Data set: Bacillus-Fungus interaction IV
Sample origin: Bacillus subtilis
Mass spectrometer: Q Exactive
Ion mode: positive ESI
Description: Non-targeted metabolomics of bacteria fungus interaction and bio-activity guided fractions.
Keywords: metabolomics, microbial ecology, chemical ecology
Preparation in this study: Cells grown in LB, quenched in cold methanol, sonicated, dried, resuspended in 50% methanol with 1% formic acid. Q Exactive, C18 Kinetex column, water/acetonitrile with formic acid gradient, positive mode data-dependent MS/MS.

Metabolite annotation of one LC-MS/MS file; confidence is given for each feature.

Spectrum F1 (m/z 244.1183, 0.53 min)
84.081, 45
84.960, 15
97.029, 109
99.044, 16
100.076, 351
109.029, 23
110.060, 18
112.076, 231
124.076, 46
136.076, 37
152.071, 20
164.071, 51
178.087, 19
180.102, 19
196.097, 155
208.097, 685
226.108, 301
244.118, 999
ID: Assigned ions: 226.108 C11H16NO4+, 208.097 C11H14NO3+, 196.097 C10H14NO3+, 112.076 C6H10NO+, 100.076 C5H10NO+, 97.029 C5H5O2+. Composition C11H18NO5+; not identified further. Class: Organooxygen compounds.

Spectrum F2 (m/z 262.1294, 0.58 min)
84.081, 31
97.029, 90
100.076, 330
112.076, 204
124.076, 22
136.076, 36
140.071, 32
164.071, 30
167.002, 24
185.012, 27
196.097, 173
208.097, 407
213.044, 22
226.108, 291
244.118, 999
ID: Peaks explained: 244.118 C11H18NO5+, 208.097 C11H14NO3+. C11H20NO6+; most likely C11H19NO6 as [M+H]+. No structure assigned. Class: Organooxygen compounds.
Possible structures for C11H19NO6 [M+H]+ (probability): O=C1CCCCN1CC1(O)OC(CO)C(O)C1O (in silico) (0.12); CC1CCC(=O)N1CC1(O)OCC(O)C(O)C1O (0.07); O=C1CCCCN1CC1(O)OCC(O)C(O)C1O (in silico) (0.05); O=C1CCCCN1C1OC(CO)C(O)C(O)C1O (0.05); not listed (0.71)

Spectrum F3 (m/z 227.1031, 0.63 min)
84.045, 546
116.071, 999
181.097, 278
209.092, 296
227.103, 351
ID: Composition C10H15N2O4+; not identified further.

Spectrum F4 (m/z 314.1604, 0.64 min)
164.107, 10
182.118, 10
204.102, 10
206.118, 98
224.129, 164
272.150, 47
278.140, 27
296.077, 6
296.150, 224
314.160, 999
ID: C15H24NO6+; most likely C15H23NO6 as [M+H]+. No structure assigned.

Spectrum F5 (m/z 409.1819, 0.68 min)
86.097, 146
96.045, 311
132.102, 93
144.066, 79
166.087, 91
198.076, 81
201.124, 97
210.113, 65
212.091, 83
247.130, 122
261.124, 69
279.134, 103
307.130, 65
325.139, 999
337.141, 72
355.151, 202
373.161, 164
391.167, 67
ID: Fragment formulas: 373.161 C16H25N2O8+, 355.151 C16H23N2O7+, 325.139 C15H21N2O6+, 96.045 C5H6NO+. C16H29N2O10+; most likely C16H28N2O10 as [M+H]+. No structure assigned.
Possible structures for C16H28N2O10 [M+H]+ (probability): N-(1-deoxyfructos-1-yl)-isoleucyl-aspartate, CCC(C)C(NCC1(O)OCC(O)C(O)C1O)C(=O)NC(CC(=O)O)C(=O)O (0.11); CC(C)CC(NC(=O)C(CC(=O)O)NCC(=O)C(O)C(O)C(O)CO)C(=O)O (in silico) (0.07); not listed (0.82)

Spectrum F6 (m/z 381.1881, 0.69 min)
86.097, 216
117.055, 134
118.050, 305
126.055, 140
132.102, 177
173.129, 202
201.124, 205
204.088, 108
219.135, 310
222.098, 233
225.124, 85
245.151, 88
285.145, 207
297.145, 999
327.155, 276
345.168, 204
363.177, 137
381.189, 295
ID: C15H29N2O9+; most likely C15H28N2O9 as [M+H]+. No structure assigned.
Possible structures for C15H28N2O9 [M+H]+ (probability): CC(C)CC(NC(=O)C(CO)NCC(=O)C(O)C(O)C(O)CO)C(=O)O (in silico) (0.10); not listed (0.90)

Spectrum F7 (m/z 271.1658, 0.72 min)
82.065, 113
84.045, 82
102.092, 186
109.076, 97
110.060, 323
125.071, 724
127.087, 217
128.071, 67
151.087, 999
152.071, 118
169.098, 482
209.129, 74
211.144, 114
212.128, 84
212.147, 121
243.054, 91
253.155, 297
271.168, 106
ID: Composition C13H23N2O4+; not identified further.

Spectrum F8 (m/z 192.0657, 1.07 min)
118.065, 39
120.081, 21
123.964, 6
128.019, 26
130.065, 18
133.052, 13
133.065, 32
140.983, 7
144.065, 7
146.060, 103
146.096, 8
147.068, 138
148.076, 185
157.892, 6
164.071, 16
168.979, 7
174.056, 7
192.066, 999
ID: Main product ions: 148.076 C9H10NO+, 146.060 C9H8NO+, 133.065 C9H9O+, 130.065 C9H8N+, 120.081 C8H10N+, 118.065 C8H8N+. Composition C10H10NO3+; not identified further.

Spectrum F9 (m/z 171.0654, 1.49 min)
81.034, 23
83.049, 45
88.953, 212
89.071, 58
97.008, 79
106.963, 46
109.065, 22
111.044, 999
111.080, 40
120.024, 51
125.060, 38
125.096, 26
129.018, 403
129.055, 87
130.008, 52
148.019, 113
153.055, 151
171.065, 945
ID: Fragments: 153.055 C8H9O3+, 129.018 C5H5O4+, 111.044 C6H7O2+. C8H11O4+; most likely C8H10O4 as [M+H]+. No structure assigned.

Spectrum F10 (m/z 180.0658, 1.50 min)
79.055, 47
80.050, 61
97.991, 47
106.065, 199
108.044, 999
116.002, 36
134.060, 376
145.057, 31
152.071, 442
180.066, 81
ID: Main product ions: 152.071 C8H10NO2+, 134.060 C8H8NO+, 108.044 C6H6NO+, 106.065 C7H8N+, 80.050 C5H6N+, 79.055 C6H7+. Composition C9H10NO3+; not identified further.
Possible structures (probability): 2-[2-formyl-5-(hydroxymethyl)pyrrol-1-yl]propanoic acid, CC(C(=O)O)n1c(C=O)ccc1CO as [M+H-H2O]+ (in silico) (0.17); CC1C(=O)OCc2ccc(C=O)n21 as [M+H]+ (0.04); not listed (0.79)

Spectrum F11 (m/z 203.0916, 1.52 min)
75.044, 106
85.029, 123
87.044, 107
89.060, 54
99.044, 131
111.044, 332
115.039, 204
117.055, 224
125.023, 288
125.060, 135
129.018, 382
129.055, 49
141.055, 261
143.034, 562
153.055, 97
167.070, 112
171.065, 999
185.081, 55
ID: Fragment formulas: 171.065 C8H11O4+, 143.034 C6H7O4+. C9H15O5+; most likely C9H14O5 as [M+H]+. No structure assigned.

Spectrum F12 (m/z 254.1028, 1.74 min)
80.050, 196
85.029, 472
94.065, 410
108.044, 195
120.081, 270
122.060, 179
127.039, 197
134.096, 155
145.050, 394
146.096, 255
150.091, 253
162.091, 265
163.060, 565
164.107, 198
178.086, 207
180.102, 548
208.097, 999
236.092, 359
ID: Assigned ions: 208.097 C11H14NO3+, 180.102 C10H14NO2+, 163.060 C6H11O5+. C12H16NO5+; most likely C12H15NO5 as [M+H]+. No structure assigned.
Possible structures for C12H15NO5 [M+H]+ (probability): O=Cc1ccc(CO)n1CCCCC(=O)C(=O)O (in silico) (0.07); 2-(2-formylpyrrol-1-yl)heptanedioic acid, O=Cc1cccn1C(CCCCC(=O)O)C(=O)O (0.04); not listed (0.89)

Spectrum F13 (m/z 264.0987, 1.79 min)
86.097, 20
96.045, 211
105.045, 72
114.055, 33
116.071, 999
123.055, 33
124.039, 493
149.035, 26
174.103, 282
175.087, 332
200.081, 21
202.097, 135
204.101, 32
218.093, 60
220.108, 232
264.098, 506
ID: Fragment formulas: 124.039 C6H6NO2+, 116.071 C5H10NO2+. C12H14N3O4+; most likely C12H13N3O4 as [M+H]+. No structure assigned.
Possible structures for C12H13N3O4 [M+H]+ (probability): O=C(NC(=O)N1CCCC1C(=O)O)c1ccccn1 (in silico) (0.11); not listed (0.89)

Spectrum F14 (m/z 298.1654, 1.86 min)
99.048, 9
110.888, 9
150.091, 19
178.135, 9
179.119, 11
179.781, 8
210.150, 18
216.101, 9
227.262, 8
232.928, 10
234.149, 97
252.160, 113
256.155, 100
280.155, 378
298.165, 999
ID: C15H24NO5+; most likely C15H23NO5 as [M+H]+. No structure assigned.

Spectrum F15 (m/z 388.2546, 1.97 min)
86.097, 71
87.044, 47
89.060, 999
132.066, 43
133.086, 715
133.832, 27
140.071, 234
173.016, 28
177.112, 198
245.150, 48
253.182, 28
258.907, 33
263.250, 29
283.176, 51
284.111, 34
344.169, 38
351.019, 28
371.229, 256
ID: Composition C16H38NO9+; not identified further.

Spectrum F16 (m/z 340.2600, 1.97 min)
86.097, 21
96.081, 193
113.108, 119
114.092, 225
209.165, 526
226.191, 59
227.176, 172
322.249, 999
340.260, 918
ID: Composition C18H34N3O3+; not identified further. Class: Lactams.

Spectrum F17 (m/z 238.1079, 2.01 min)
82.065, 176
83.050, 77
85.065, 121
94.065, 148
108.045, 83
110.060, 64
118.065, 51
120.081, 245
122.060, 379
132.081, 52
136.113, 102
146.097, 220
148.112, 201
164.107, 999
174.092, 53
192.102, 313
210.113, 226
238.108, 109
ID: C12H16NO4+; most likely C12H15NO4 as [M+H]+. No structure assigned.

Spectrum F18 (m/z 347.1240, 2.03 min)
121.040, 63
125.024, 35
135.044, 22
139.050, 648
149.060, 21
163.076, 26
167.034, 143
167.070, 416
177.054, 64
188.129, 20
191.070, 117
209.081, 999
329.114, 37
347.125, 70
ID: C17H19N2O6+; most likely C17H18N2O6 as [M+H]+. No structure assigned.

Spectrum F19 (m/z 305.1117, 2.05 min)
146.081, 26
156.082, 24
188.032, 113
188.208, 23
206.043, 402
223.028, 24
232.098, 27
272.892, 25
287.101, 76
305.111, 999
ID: Fragments: 287.101 C13H16N2NaO4+, 206.043 C8H9NNaO4+, 188.032 C8H7NNaO3+. C13H18N2NaO5+; most likely C13H18N2O5 as [M+Na]+. No structure assigned.
Possible structures for C13H18N2O5 [M+Na]+ (probability): Cc1cc(O)cc(=O)n1CC(=O)NC(C(=O)O)C(C)C (0.18); not listed (0.82)

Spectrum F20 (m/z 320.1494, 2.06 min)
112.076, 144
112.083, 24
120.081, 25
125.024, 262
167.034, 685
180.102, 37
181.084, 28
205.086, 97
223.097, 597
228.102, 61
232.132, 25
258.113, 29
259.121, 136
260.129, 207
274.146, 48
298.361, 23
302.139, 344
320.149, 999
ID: C17H22NO5+; most likely C17H21NO5 as [M+H]+. No structure assigned.

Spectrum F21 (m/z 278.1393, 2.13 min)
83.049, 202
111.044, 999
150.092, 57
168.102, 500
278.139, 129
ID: Fragments: 168.102 C9H14NO2+, 111.044 C6H7O2+. C15H20NO4+; most likely C15H19NO4 as [M+H]+. No structure assigned.

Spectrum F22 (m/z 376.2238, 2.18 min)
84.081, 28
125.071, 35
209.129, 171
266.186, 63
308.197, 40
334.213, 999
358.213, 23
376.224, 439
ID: Fragments: 334.213 C18H28N3O3+, 308.197 C16H26N3O3+, 266.186 C14H24N3O2+, 209.129 C11H17N2O2+. C20H30N3O4+; most likely C20H29N3O4 as [M+H]+. No structure assigned.

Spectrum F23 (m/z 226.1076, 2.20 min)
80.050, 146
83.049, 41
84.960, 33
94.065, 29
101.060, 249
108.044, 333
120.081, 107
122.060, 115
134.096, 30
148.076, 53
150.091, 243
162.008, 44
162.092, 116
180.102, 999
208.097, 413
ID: C11H16NO4+; most likely C11H15NO4 as [M+H]+. No structure assigned.
Possible structures for C11H15NO4 [M+H]+ (probability): 5-[2-formyl-5-(hydroxymethyl)pyrrol-1-yl]pentanoic acid, O=Cc1ccc(CO)n1CCCCC(=O)O (in silico) (0.11); not listed (0.89)

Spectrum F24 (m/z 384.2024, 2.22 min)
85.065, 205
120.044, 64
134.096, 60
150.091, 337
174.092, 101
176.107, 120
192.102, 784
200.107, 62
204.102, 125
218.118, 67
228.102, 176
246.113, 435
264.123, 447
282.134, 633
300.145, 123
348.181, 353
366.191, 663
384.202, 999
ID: C19H30NO7+; most likely C19H29NO7 as [M+H]+. No structure assigned.

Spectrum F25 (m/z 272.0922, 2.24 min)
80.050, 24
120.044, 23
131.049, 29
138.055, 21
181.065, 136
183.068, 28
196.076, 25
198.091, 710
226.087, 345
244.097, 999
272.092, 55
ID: Fragments: 244.097 C14H14NO3+, 198.091 C13H12NO+. Composition C15H14NO4+; not identified further.
Possible structures for C15H13NO4 [M+H]+ (probability): O=Cc1ccc2n1C(Cc1ccc(O)cc1)C(=O)OC2 (0.12); not listed (0.88)

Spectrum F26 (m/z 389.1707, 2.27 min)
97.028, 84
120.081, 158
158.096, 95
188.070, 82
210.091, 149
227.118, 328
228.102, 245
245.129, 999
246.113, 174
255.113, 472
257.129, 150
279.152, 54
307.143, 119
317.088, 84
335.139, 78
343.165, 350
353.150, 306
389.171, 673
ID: Fragment formulas: 343.165 C19H23N2O4+, 255.113 C15H15N2O2+, 245.129 C14H17N2O2+. Level 4: C20H24N2O6 | [M+H]+.

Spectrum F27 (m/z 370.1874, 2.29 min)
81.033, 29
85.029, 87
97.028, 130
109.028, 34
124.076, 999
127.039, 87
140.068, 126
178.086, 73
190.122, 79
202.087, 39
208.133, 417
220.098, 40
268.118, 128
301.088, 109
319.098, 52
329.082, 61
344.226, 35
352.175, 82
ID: Peaks explained: 208.133 C12H18NO2+, 124.076 C7H10NO+, 97.028 C5H5O2+. C18H28NO7+; most likely C18H27NO7 as [M+H]+. No structure assigned.

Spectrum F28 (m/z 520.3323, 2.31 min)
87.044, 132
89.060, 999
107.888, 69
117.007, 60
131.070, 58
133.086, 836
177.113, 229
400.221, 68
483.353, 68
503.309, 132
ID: C22H46O12, seen as [M+NH4]+. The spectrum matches undecaethylene glycol, OCCOCCOCCOCCOCCOCCOCCOCCOCCOCCOCCO (MSI level 2).

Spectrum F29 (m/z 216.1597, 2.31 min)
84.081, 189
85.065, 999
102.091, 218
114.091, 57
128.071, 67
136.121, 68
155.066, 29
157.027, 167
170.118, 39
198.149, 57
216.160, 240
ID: C11H22NO3+; most likely C11H21NO3 as [M+H]+. No structure assigned.
